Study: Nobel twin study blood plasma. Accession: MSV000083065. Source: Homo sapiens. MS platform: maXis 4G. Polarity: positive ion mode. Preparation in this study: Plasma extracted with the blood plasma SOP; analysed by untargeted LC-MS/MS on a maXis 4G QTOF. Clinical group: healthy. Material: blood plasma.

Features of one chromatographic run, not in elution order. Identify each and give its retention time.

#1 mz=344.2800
85.029 (32) <C4H5O2+>
86.031 (1)
102.973 (1)
105.072 (1)
109.101 (1)
144.107 (3)
164.115 (1)
164.990 (1)
173.059 (1)
180.964 (1)
212.241 (1)
241.955 (1)
246.134 (1)
249.152 (1)
250.000 (1)
263.133 (1)
266.072 (2)
267.126 (3)
267.212 (1)
268.126 (1)
283.107 (1)
285.208 (8) <C16H29O4+ (loss of C3H9N)>
286.116 (2)
286.149 (1)
286.210 (3)
289.219 (1)
291.026 (2)
295.865 (1)
298.963 (1)
319.136 (1)
321.032 (1)
325.259 (2)
325.286 (2)
329.216 (2)
342.200 (2)
344.281 (100) <C19H38NO4+ (precursor)>
#2 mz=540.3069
85.003 (3)
86.098 (10) <C5H12N+>
87.093 (3)
91.057 (3)
104.108 (65) <C5H14NO+>
105.116 (6)
107.085 (3)
125.001 (10)
136.932 (3)
146.983 (23) <C2H5NaO4P+>
150.964 (3)
162.950 (5)
164.990 (3)
169.098 (3)
184.074 (91)
185.077 (8)
254.798 (3)
258.110 (5)
304.190 (2)
360.264 (3)
364.328 (3)
441.153 (3)
457.783 (3)
481.235 (74) <C23H39NaO7P+ (loss of C3H9N)>
482.236 (31)
483.228 (4)
495.181 (3)
498.494 (4)
498.797 (3)
507.495 (5)
509.169 (3)
524.318 (4)
537.299 (14)
537.796 (11)
538.303 (5)
540.308 (100)
#3 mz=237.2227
81.069 (5) <C6H9+ (loss of C10H20O)>
83.085 (3)
95.087 (3) <C7H11+ (loss of C9H18O)>
97.104 (6)
99.081 (2) <C6H11O+ (loss of C10H18)>
102.951 (3)
107.086 (6) <C8H11+ (loss of C8H18O)>
109.102 (13) <C8H13+ (loss of C8H16O)>
111.040 (3)
111.052 (3)
111.080 (2)
113.088 (3)
118.952 (4)
121.079 (3)
121.103 (6) <C9H13+ (loss of C7H16O)>
125.091 (2)
133.081 (3)
135.120 (6)
136.122 (4)
137.138 (2)
137.903 (3)
138.136 (2)
149.134 (7) <C11H17+ (loss of C5H12O)>
151.149 (2) <C11H19+ (loss of C5H10O)>
153.130 (3)
163.152 (3)
172.948 (2)
177.170 (3)
191.184 (3)
209.929 (3)
211.091 (2)
219.211 (40) <C16H27+ (loss of H2O)>
220.226 (5)
229.864 (2)
233.160 (3)
237.223 (100) <C16H29O+ (precursor)>
#4 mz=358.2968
81.069 (1)
84.082 (1) <C5H10N+>
85.029 (23) <C4H5O2+>
86.032 (1)
99.118 (1)
127.148 (1)
144.099 (1)
147.115 (1)
173.048 (1)
197.193 (2) <C13H25O+ (loss of C7H15NO3)>
198.198 (1)
213.071 (1)
215.208 (1)
220.924 (1)
250.942 (1)
255.128 (1)
257.168 (1)
275.043 (1)
280.016 (1)
286.200 (1)
299.223 (7) <C17H31O4+ (loss of C3H9N)>
308.261 (1)
321.052 (1)
358.297 (100) <C20H40NO4+ (precursor)>
#5 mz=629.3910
109.098 (6)
119.086 (7) <C9H11+>
131.086 (7) <C10H11+>
135.115 (6)
145.100 (12)
147.120 (6)
157.103 (11) <C12H13+>
173.135 (8)
184.081 (10)
185.134 (7) <C14H17+>
197.139 (6)
199.149 (11) <C15H19+>
201.166 (5) <C15H21+>
213.167 (13) <C16H21+>
227.179 (8) <C17H23+>
239.185 (9)
241.192 (9)
285.225 (6) <C20H29O+>
295.245 (6) <C22H31+>
321.258 (10) <C24H33+>
363.305 (16)
364.309 (5)
381.317 (97)
382.322 (31)
399.328 (100) <C27H43O2+>
400.333 (22)
401.334 (11)
414.307 (9)
417.339 (37) <C27H45O3+>
418.348 (15)
419.344 (6)
453.353 (8)
557.352 (12) <C33H49O7+ (loss of H8O4)>
575.365 (12) <C33H51O8+ (loss of 3 H2O)>
576.372 (8)
593.346 (6)
#6 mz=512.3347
86.098 (5) <C5H12N+>
104.108 (49) <C5H14NO+>
124.989 (4)
151.006 (6)
184.074 (88) <C5H15NO4P+>
199.046 (4)
202.926 (5)
204.136 (4)
213.088 (4)
235.050 (7)
245.047 (4)
261.121 (4)
272.903 (4)
273.197 (4)
279.098 (5)
294.182 (6)
299.258 (4) <C18H35O3+>
301.042 (4)
312.265 (5)
335.255 (6)
335.929 (5)
339.132 (5)
339.998 (4)
341.132 (4)
365.975 (6)
391.236 (5)
406.095 (5)
418.063 (5)
428.461 (5)
433.870 (5)
463.808 (4)
469.316 (4)
490.935 (4)
509.110 (5)
510.123 (7)
512.337 (100) <C24H51NO8P+ (precursor)>
#7 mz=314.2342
77.002 (1)
85.030 (22) <C4H5O2+>
97.065 (2) <C6H9O+>
101.006 (1)
123.082 (1) <C8H11O+ (loss of C9H21NO3)>
125.132 (1) <C9H17+ (loss of C8H15NO4)>
130.086 (1) <C6H12NO2+ (loss of C11H20O2)>
131.001 (1)
135.024 (2)
135.120 (3)
136.108 (1)
144.101 (2)
155.087 (1) <C12H11+ (loss of C5H21NO4)>
172.145 (1)
176.116 (1)
182.930 (1)
183.106 (1)
184.176 (1)
204.903 (1)
212.989 (1)
218.996 (1)
234.931 (1)
239.241 (1)
243.054 (1)
255.163 (4) <C14H23O4+ (loss of C3H9N)>
255.210 (1)
257.237 (1)
267.104 (1)
267.150 (1)
271.249 (1)
280.096 (1)
287.119 (1)
297.121 (1)
310.142 (2)
312.334 (2)
314.236 (100) <C17H32NO4+ (precursor)>
#8 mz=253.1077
95.106 (5)
97.062 (6)
107.050 (7) <C7H7O+ (loss of C6H10O4)>
109.102 (5) <C8H13+ (loss of C5H4O5)>
113.060 (7) <C6H9O2+ (loss of C7H8O3)>
127.079 (6)
128.990 (5)
145.079 (5)
147.083 (13)
148.086 (15)
151.040 (5) <C8H7O3+ (loss of C5H10O2)>
154.008 (7)
165.060 (8)
169.086 (8) <C9H13O3+ (loss of C4H4O2)>
175.079 (7)
180.070 (5)
192.866 (4)
193.088 (100) <C11H13O3+ (loss of C2H4O2)>
194.093 (16)
195.092 (5)
196.866 (5)
206.140 (7)
207.101 (18) <C12H15O3+ (loss of CH2O2)>
221.083 (7) <C12H13O4+ (loss of CH4O)>
228.984 (3)
235.244 (6)
240.083 (4)
253.107 (18) <C13H17O5+ (precursor)>
#9 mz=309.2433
79.056 (7) <C6H7+>
81.072 (6)
91.056 (4)
93.071 (4) <C7H9+>
95.052 (4)
95.088 (5)
97.103 (4)
99.081 (31) <C6H11O+>
105.072 (3)
107.085 (6) <C8H11+>
117.078 (3)
119.088 (3)
121.105 (6)
127.113 (4) <C8H15O+ (loss of C11H18O2)>
133.102 (2)
135.117 (22) <C10H15+ (loss of C9H18O3)>
141.091 (3)
149.023 (3)
149.134 (3)
151.114 (5) <C10H15O+ (loss of C9H18O2)>
161.131 (4)
163.114 (3)
163.150 (4) <C12H19+ (loss of C7H14O3)>
177.128 (5) <C12H17O+ (loss of C7H16O2)>
179.079 (4)
179.144 (91) <C12H19O+ (loss of C7H14O2)>
180.149 (6)
235.168 (5)
259.205 (7)
266.706 (3)
267.160 (4)
277.218 (100) <C18H29O2+ (loss of CH4O)>
278.219 (16)
303.189 (3)
307.220 (3)
309.244 (37) <C19H33O3+ (precursor)>
#10 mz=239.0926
91.055 (1)
119.050 (1)
119.086 (1)
133.067 (1)
147.045 (4) <C9H7O2+ (loss of C3H8O3)>
147.082 (3) <C10H11O+ (loss of C2H4O4)>
149.097 (2)
151.040 (1)
161.062 (2)
165.056 (9) <C9H9O3+ (loss of C3H6O2)>
166.056 (1)
175.075 (6) <C11H11O2+ (loss of CH2O2 + H2O)>
177.091 (1)
178.065 (2)
179.072 (60) <C10H11O3+ (loss of C2H4O2)>
180.074 (6)
181.080 (1)
193.087 (68) <C11H13O3+ (loss of CH2O2)>
194.090 (8)
195.089 (1)
203.072 (1)
221.083 (14) <C12H13O4+ (loss of H2O)>
222.087 (1)
239.093 (100) <C12H15O5+ (precursor)>
#11 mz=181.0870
93.071 (1) <C7H9+ (loss of C3H4O3)>
95.086 (2) <C7H11+ (loss of C3H2O3)>
116.013 (1)
121.029 (3) <C7H5O2+ (loss of C3H8O)>
121.065 (1) <C8H9O+ (loss of C2H4O2)>
122.032 (1)
123.082 (1) <C8H11O+ (loss of C2H2O2)>
124.053 (1)
128.033 (1)
135.044 (2) <C8H7O2+ (loss of C2H6O)>
135.081 (1) <C9H11O+ (loss of CH2O2)>
137.038 (2)
139.040 (9) <C7H7O3+ (loss of C3H6)>
140.043 (1)
145.053 (2)
146.037 (1)
152.048 (4)
153.055 (6) <C8H9O3+ (loss of C2H4)>
157.060 (1)
163.076 (11) <C10H11O2+ (loss of H2O)>
164.079 (2)
181.087 (100) <C10H13O3+ (precursor)>
#12 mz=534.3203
79.057 (2)
81.071 (2)
86.098 (6) <C5H12N+>
104.108 (28) <C5H14NO+>
105.109 (4)
125.000 (4) <C2H6O4P+>
145.065 (2)
148.081 (2)
159.126 (2)
181.027 (2)
181.124 (2)
184.074 (94) <C5H15NO4P+>
184.965 (3)
185.078 (8)
240.970 (2)
254.916 (2)
264.985 (2)
276.018 (2)
277.222 (2)
308.110 (2)
309.188 (4)
316.234 (2)
322.887 (2)
328.175 (2)
333.246 (2)
355.191 (10) <C15H32O7P+ (loss of C11H17NO)>
356.197 (3)
431.125 (2)
445.884 (2)
455.513 (2)
500.506 (2)
516.313 (6) <C26H47NO7P+ (loss of H2O)>
518.324 (2)
531.219 (14)
532.231 (12)
534.323 (100) <C26H49NO8P+ (precursor)>
#13 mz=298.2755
82.067 (7)
93.071 (6) <C7H9+>
107.085 (12) <C8H11+ (loss of C10H25NO2)>
109.102 (20) <C8H13+ (loss of C10H23NO2)>
117.068 (10)
125.039 (7)
125.134 (5) <C9H17+ (loss of C9H19NO2)>
129.086 (6)
131.082 (6)
135.120 (9)
139.116 (5)
147.119 (14)
153.053 (5)
159.081 (8)
160.993 (6)
163.154 (7)
163.992 (9)
181.024 (5)
191.107 (9)
203.191 (7)
209.063 (12)
233.196 (5)
239.239 (6) <C16H31O+ (loss of C2H5NO)>
250.262 (12)
253.922 (5)
256.117 (5)
261.182 (7)
262.257 (9) <C18H32N+ (loss of 2 H2O)>
280.263 (100) <C18H34NO+ (loss of H2O)>
281.268 (25)
#14 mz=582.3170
82.947 (2)
86.100 (3)
98.986 (2)
104.109 (46) <C5H14NO+>
125.000 (6)
147.118 (2)
164.999 (2)
166.062 (3)
184.075 (100)
185.081 (10)
198.975 (2)
275.029 (2)
278.907 (2)
278.990 (2)
343.145 (4)
388.209 (2)
399.249 (3)
405.003 (2)
411.124 (3)
429.196 (3)
461.216 (2)
466.293 (3)
472.162 (3)
478.535 (2)
479.725 (2)
501.716 (3)
505.229 (2)
523.245 (36) <C25H41NaO8P+ (loss of C3H9N)>
524.245 (5)
526.279 (2)
566.323 (77)
567.328 (16)
568.245 (3)
568.344 (11)
579.811 (3)
582.318 (26) <C28H50NNaO8P+ (precursor)>
#15 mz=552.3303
86.100 (4)
104.108 (26) <C5H14NO+>
105.112 (3)
121.105 (4)
125.001 (6) <C2H6O4P+>
129.100 (2)
147.076 (2)
164.982 (2)
166.064 (4) <C5H13NO3P+>
184.075 (56)
186.075 (2)
191.147 (2)
211.132 (2)
268.003 (4)
268.062 (2)
311.181 (2)
332.018 (2)
339.181 (2)
395.185 (3) <C17H32O8P+ (loss of C9H19NO)>
398.179 (2)
412.226 (3)
413.217 (2)
421.088 (3)
452.240 (3) <C20H39NO8P+ (loss of C6H12O)>
453.231 (2)
454.292 (7) <C21H45NO7P+ (loss of C5H6O2)>
454.938 (3)
455.300 (5)
475.977 (2)
498.505 (2)
520.737 (2)
527.000 (8)
527.999 (5)
534.321 (13) <C26H49NO8P+ (loss of H2O)>
535.321 (5)
552.331 (100) <C26H51NO9P+ (precursor)>
#16 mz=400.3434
81.070 (2) <C6H9+>
85.029 (39) <C4H5O2+>
86.033 (2)
119.088 (6)
131.073 (2)
134.111 (2)
144.099 (8)
163.074 (2)
165.125 (2)
171.043 (2)
185.033 (2)
194.062 (2)
194.105 (2)
212.947 (2)
219.118 (2)
226.177 (2)
240.107 (2)
240.237 (2)
282.153 (2)
313.930 (2)
316.201 (2)
319.198 (2)
339.180 (2)
341.276 (9)
343.224 (3)
353.666 (2)
357.076 (2)
359.003 (2)
380.171 (2)
380.677 (2)
380.754 (3)
381.325 (2)
383.326 (3)
390.716 (2)
398.237 (6)
400.342 (100) <C23H46NO4+ (precursor)>

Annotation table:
1 (344.2800): The ion is C19H38NO4+. Class: Fatty Acyls. Eluted at 350 s.
2 (540.3069): The ion is C26H48NNaO7P+. Class: Glycerophospholipids. Estimated probability 0.99. Eluted at 394 s.
3 (237.2227): The ion is C16H29O+. Eluted at 558 s.
Possible structures for C16H28O [M+H]+ (probability): Ambroxide, CC1(C)CCCC2(C)C1CCC1(C)OCCC12 9%; something else 91%
4 (358.2968): The ion is C20H40NO4+. Class: Fatty Acyls. Eluted at 369 s.
5 (629.3910): Likely formula C33H56O11 ([M+H]+, ion C33H57O11+). Class: Steroids and steroid derivatives. Eluted at 302 s.
6 (512.3347): The ion is C24H51NO8P+. Class: Glycerophospholipids. Estimated probability 0.92. Eluted at 312 s.
7 (314.2342): The ion is C17H32NO4+. Class: Fatty Acyls. Eluted at 265 s.
8 (253.1077): The ion is C13H17O5+. Eluted at 199 s.
9 (309.2433): The ion is C19H33O3+. Class: Fatty Acyls. Estimated probability 1.00. Eluted at 541 s.
10 (239.0926): Likely formula C12H14O5 ([M+H]+, ion C12H15O5+). Estimated probability 0.79. Eluted at 154 s.
Possible structures for C12H14O5 [M+H]+ (probability): 3-carboxy-4-methyl-5-propylene-2-furanpropanoic acid, CC=Cc1oc(CCC(=O)O)c(C(=O)O)c1C 22%; 3,4-dimethyl-5-carboxyethyl-2-furanacrylic acid, Cc1c(C=CC(=O)O)oc(CCC(=O)O)c1C 5%; something else 73%
11 (181.0870): Likely formula C10H12O3 ([M+H]+, ion C10H13O3+). Eluted at 269 s.
Possible structures for C10H12O3 [M+H]+ (probability): 1-(2,4-Dihydroxyphenyl)-1-butanone, CCCC(=O)c1ccc(O)cc1O 7%; 4-hydroxy-6-[(E)-pent-1-enyl]pyran-2-one, CCCC=Cc1cc(O)cc(=O)o1 5%; something else 88%
12 (534.3203): Likely formula C26H48NO8P ([M+H]+, ion C26H49NO8P+). Class: Glycerophospholipids. Estimated probability 0.94. Eluted at 346 s.
Possible structures for C26H48NO8P [M+H]+ (probability): CCCc1oc(CCCCCCCCC(=O)OCC(O)COP(=O)([O-])OCC[N+](C)(C)C)c(C)c1C (in silico) 6%; CCCc1oc(CCCCCCCCC(=O)OC(CO)COP(=O)([O-])OCC[N+](C)(C)C)c(C)c1C (in silico) 4%; something else 90%
13 (298.2755): The ion is C18H36NO2+. Eluted at 364 s.
14 (582.3170): The ion is C28H50NNaO8P+. Class: Glycerophospholipids. Another ion of the same compound would help confirm this. Eluted at 347 s.
15 (552.3303): The ion is C26H51NO9P+. Estimated probability 0.98. Eluted at 287 s.
16 (400.3434): The ion is C23H46NO4+. Class: Fatty Acyls. Estimated probability 0.98. Eluted at 462 s.
